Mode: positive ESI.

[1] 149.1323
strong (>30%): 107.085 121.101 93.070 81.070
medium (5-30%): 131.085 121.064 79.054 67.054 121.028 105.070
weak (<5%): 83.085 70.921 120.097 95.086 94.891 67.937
Composition C11H17+; not identified further. Retention time: 6.5 min.
Annotated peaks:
- m/z 67.054 C5H7+ (C6H10 lost)
- m/z 79.054 C6H7+ (C5H10 lost)
- m/z 81.070 C6H9+ (C5H8 lost)
- m/z 83.085 C6H11+ (C5H6 lost)
- m/z 93.070 C7H9+ (C4H8 lost)
- m/z 95.086 C7H11+ (C4H6 lost)
- m/z 105.070 C8H9+ (C3H8 lost)
- m/z 107.085 C8H11+ (C3H6 lost)
- m/z 121.101 C9H13+ (C2H4 lost)

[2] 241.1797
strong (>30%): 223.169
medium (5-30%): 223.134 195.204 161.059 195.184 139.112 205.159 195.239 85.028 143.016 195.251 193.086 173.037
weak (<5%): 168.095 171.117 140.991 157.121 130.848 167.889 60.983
Composition C14H25O3+; not identified further. Retention time: 7.2 min.
Annotated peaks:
- m/z 85.028 C4H5O2+ (C10H20O lost)
- m/z 139.112 C9H15O+ (C5H10O2 lost)
- m/z 157.121 C9H17O2+ (C5H8O lost)
- m/z 171.117 C13H15+ (CH10O3 lost)
- m/z 205.159 C14H21O+ (2 H2O lost)
- m/z 223.169 C14H23O2+ (H2O lost)

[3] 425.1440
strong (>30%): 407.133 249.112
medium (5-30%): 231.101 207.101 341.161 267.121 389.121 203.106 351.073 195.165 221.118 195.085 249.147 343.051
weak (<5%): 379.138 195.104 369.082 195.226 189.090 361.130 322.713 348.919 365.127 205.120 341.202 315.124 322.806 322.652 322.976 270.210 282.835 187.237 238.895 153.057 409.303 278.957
Composition C20H25O10+; not identified further. Retention time: 6.3 min.
Annotated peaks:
- m/z 195.085 C7H15O6+
- m/z 203.106 C13H15O2+
- m/z 207.101 C12H15O3+
- m/z 231.101 C14H15O3+ (C6H10O7 lost)
- m/z 249.112 C14H17O4+ (C6H8O6 lost)
- m/z 267.121 C14H19O5+ (C6H6O5 lost)
- m/z 379.138 C19H23O8+ (CH2O2 lost)
- m/z 389.121 C20H21O8+ (2 H2O lost)
- m/z 407.133 C20H23O9+ (H2O lost)

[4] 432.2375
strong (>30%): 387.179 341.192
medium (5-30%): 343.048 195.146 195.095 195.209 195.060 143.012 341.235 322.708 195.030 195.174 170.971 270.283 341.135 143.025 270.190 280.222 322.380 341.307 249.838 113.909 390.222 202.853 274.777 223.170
No confident match or formula. Retention time: 9.5 min.

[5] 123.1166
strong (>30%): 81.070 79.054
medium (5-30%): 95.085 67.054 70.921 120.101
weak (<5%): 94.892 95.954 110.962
Composition C9H15+; not identified further. Retention time: 6.9 min.
Annotated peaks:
- m/z 67.054 C5H7+ (C4H8 lost)
- m/z 79.054 C6H7+ (C3H8 lost)
- m/z 81.070 C6H9+ (C3H6 lost)
- m/z 95.085 C7H11+ (C2H4 lost)

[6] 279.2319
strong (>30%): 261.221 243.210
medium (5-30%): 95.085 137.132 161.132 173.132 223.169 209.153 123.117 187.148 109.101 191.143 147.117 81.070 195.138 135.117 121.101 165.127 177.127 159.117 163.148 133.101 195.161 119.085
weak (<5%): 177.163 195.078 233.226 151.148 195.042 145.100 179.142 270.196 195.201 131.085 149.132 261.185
Tentative composition C18H31O2+. Retention time: 9.1 min.
Annotated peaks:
- m/z 81.070 C6H9+ (C12H22O2 lost)
- m/z 95.085 C7H11+ (C11H20O2 lost)
- m/z 109.101 C8H13+ (C10H18O2 lost)
- m/z 119.085 C9H11+ (C9H20O2 lost)
- m/z 121.101 C9H13+ (C9H18O2 lost)
- m/z 123.117 C9H15+ (C9H16O2 lost)
- m/z 131.085 C10H11+ (C8H20O2 lost)
- m/z 133.101 C10H13+ (C8H18O2 lost)
- m/z 135.117 C10H15+ (C8H16O2 lost)
- m/z 137.132 C10H17+ (C8H14O2 lost)
- m/z 145.100 C11H13+ (C7H18O2 lost)
- m/z 147.117 C11H15+ (C7H16O2 lost)
- m/z 149.132 C11H17+ (C7H14O2 lost)
- m/z 151.148 C11H19+ (C7H12O2 lost)
- m/z 161.132 C12H17+ (C6H14O2 lost)
- m/z 163.148 C12H19+ (C6H12O2 lost)
- m/z 165.127 C11H17O+ (C7H14O lost)
- m/z 177.127 C12H17O+ (C6H14O lost)
- m/z 177.163 C13H21+ (C5H10O2 lost)
- m/z 179.142 C12H19O+ (C6H12O lost)
- m/z 191.143 C13H19O+ (C5H12O lost)
- m/z 195.138 C12H19O2+ (C6H12 lost)
- m/z 209.153 C13H21O2+ (C5H10 lost)
- m/z 223.169 C14H23O2+ (C4H8 lost)
- m/z 233.226 C17H29+ (CH2O2 lost)
- m/z 243.210 C18H27+ (2 H2O lost)
- m/z 261.221 C18H29O+ (H2O lost)

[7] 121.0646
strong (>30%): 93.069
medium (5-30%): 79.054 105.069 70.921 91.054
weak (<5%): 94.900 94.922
Composition C8H9O+; not identified further. Retention time: 6.1 min.
Annotated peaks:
- m/z 79.054 C6H7+ (C2H2O lost)
- m/z 91.054 C7H7+ (CH2O lost)
- m/z 93.069 C7H9+ (CO lost)

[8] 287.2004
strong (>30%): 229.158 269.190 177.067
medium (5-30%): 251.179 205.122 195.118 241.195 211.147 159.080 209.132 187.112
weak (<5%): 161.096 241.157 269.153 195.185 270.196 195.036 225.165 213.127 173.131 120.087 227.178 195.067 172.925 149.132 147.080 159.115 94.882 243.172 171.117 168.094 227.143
Likely formula C19H26O2 ([M+H]+, ion C19H27O2+). Retention time: 7.7 min.
Annotated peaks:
- m/z 159.080 C11H11O+ (C8H16O lost)
- m/z 161.096 C11H13O+ (C8H14O lost)
- m/z 187.112 C13H15O+ (C6H12O lost)
- m/z 205.122 C13H17O2+ (C6H10 lost)
- m/z 209.132 C16H17+ (C3H10O2 lost)
- m/z 211.147 C16H19+ (C3H8O2 lost)
- m/z 229.158 C16H21O+ (C3H6O lost)
- m/z 241.157 C17H21O+ (C2H6O lost)
- m/z 241.195 C18H25+ (CH2O2 lost)
- m/z 251.179 C19H23+ (2 H2O lost)
- m/z 269.190 C19H25O+ (H2O lost)

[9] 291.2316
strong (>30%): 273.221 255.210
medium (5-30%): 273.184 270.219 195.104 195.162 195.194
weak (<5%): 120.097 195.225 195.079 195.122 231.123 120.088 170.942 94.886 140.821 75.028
Likely formula C19H30O2 ([M+H]+, ion C19H31O2+). Retention time: 8.7 min.
Annotated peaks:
- m/z 255.210 C19H27+ (2 H2O lost)
- m/z 273.221 C19H29O+ (H2O lost)
Possible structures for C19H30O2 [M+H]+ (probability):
- 3-Hydroxyandrostan-16-one, CC12CCC3C(CCC4CC(O)CCC43C)C1CC(=O)C2 0.14
- CC12CC3CCC4CC(O)CCC4(C)C3CC1CCC2=O 0.11
- Androsterone, CC12CCC3C(CCC4CC(O)CCC43C)C1CCC2=O 0.10
- Dihydrotestosterone, CC12CCC3C(CCC4CC(=O)CCC43C)C1CCC2O 0.09
- CC12CCC(O)CC1CCC1C3CCCC(=O)C3CCC12 0.04
- not listed 0.52

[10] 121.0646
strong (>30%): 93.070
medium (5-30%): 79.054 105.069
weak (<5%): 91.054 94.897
Composition C8H9O+; not identified further. Retention time: 6.9 min.
Annotated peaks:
- m/z 79.054 C6H7+ (C2H2O lost)
- m/z 93.070 C7H9+ (CO lost)

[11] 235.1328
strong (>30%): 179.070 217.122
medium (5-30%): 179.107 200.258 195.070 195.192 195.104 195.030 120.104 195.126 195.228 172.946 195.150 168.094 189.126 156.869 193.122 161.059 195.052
Composition C14H19O3+; not identified further. Retention time: 9.9 min.
Annotated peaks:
- m/z 161.059 C10H9O2+ (C4H10O lost)
- m/z 179.070 C10H11O3+ (C4H8 lost)
- m/z 179.107 C11H15O2+ (C3H4O lost)
- m/z 189.126 C13H17O+ (CH2O2 lost)
- m/z 193.122 C12H17O2+ (C2H2O lost)
- m/z 217.122 C14H17O2+ (H2O lost)

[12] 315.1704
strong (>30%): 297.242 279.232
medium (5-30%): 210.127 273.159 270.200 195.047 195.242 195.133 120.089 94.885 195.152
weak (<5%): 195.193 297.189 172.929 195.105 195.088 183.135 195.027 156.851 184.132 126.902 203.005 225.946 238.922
No annotation. Retention time: 9.0 min.

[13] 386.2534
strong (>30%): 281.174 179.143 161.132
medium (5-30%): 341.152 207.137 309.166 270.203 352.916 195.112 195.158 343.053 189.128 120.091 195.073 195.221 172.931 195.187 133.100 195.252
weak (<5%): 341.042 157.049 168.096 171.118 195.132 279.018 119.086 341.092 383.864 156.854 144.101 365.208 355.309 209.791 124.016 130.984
Composition C20H36NO6+; not identified further. Retention time: 7.3 min.
Annotated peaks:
- m/z 133.100 C10H13+
- m/z 157.049 C7H9O4+
- m/z 161.132 C12H17+
- m/z 179.143 C12H19O+
- m/z 189.128 C13H17O+ (C7H19NO5 lost)
- m/z 207.137 C13H19O2+ (C7H17NO4 lost)
- m/z 281.174 C16H25O4+ (C4H11NO2 lost)

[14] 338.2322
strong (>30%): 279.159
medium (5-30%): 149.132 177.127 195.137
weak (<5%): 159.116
Composition C19H32NO4+; not identified further. Class: Fatty Acyls. Retention time: 7.9 min.
Annotated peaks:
- m/z 149.132 C11H17+ (C8H15NO4 lost)
- m/z 177.127 C12H17O+ (C7H15NO3 lost)
- m/z 195.137 C12H19O2+ (C7H13NO2 lost)
- m/z 279.159 C16H23O4+ (C3H9N lost)

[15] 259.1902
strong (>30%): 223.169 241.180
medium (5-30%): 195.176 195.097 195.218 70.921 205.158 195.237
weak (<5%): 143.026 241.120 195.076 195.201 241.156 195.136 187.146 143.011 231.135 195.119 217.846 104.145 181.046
Composition C14H27O4+; not identified further. This ion alone may not settle the call. Retention time: 7.3 min.
Annotated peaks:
- m/z 205.158 C14H21O+ (3 H2O lost)
- m/z 223.169 C14H23O2+ (2 H2O lost)
- m/z 241.180 C14H25O3+ (H2O lost)

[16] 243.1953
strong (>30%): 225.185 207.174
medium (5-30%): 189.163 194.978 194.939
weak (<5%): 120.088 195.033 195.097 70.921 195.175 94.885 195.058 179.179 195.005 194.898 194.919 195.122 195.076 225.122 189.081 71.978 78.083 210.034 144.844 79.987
Likely formula C14H26O3 ([M+H]+, ion C14H27O3+). Retention time: 8.1 min.
Annotated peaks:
- m/z 189.163 C14H21+ (3 H2O lost)
- m/z 195.175 C13H23O+ (CH4O2 lost)
- m/z 207.174 C14H23O+ (2 H2O lost)
- m/z 225.185 C14H25O2+ (H2O lost)
Possible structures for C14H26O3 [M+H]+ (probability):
- 13-keto myristic acid, CC(=O)CCCCCCCCCCCC(=O)O 0.15
- 6-Ketomyristic acid, CCCCCCCCC(=O)CCCCC(=O)O 0.09
- not listed 0.76

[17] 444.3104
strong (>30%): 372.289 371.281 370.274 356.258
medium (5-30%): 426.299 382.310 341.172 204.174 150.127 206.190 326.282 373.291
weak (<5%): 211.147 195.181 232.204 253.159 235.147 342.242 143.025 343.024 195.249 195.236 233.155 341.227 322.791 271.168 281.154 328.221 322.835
Composition C27H42NO4+; not identified further. Retention time: 7.1 min.
Annotated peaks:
- m/z 150.127 C10H16N+
- m/z 204.174 C14H22N+
- m/z 206.190 C14H24N+
- m/z 211.147 C16H19+
- m/z 326.282 C23H36N+ (C4H6O4 lost)
- m/z 356.258 C23H34NO2+ (C4H8O2 lost)
- m/z 370.274 C24H36NO2+ (C3H6O2 lost)
- m/z 371.281 C24H37NO2+•
- m/z 372.289 C24H38NO2+ (C3H4O2 lost)
- m/z 382.310 C26H40NO+ (CH2O3 lost)
- m/z 426.299 C27H40NO3+ (H2O lost)

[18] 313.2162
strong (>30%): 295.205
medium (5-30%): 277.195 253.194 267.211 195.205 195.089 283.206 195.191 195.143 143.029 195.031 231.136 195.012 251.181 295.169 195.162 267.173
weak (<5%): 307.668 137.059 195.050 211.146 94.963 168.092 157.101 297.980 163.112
Composition C21H29O2+; not identified further. Class: Steroids and steroid derivatives. Retention time: 6.8 min.
Annotated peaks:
- m/z 137.059 C8H9O2+ (C13H20 lost)
- m/z 253.194 C19H25+ (C2H4O2 lost)
- m/z 267.173 C19H23O+ (C2H6O lost)
- m/z 267.211 C20H27+ (CH2O2 lost)
- m/z 277.195 C21H25+ (2 H2O lost)
- m/z 283.206 C20H27O+ (CH2O lost)
- m/z 295.205 C21H27O+ (H2O lost)
Possible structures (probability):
- dydrogesterone, CC(=O)C1CCC2C3C=CC4=CC(=O)CCC4(C)C3CCC12C as [M+H]+ 0.25
- 6beta-hydroxyprogesterone, CC(=O)C1CCC2C3CC(O)C4=CC(=O)CCC4(C)C3CCC12C as [M+H-H2O]+ 0.13
- CC(=O)C1CCC2C3=CC=C4CC(O)CCC4(C)C3=CCC12C as [M+H]+ 0.08
- not listed 0.54

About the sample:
Organism: Homo sapiens
Mass spectrometer: LTQ Orbitrap
Material: urine
Time: 0 min
Method: positive ionization, DDA, LTQ Orbitrap
Treatment: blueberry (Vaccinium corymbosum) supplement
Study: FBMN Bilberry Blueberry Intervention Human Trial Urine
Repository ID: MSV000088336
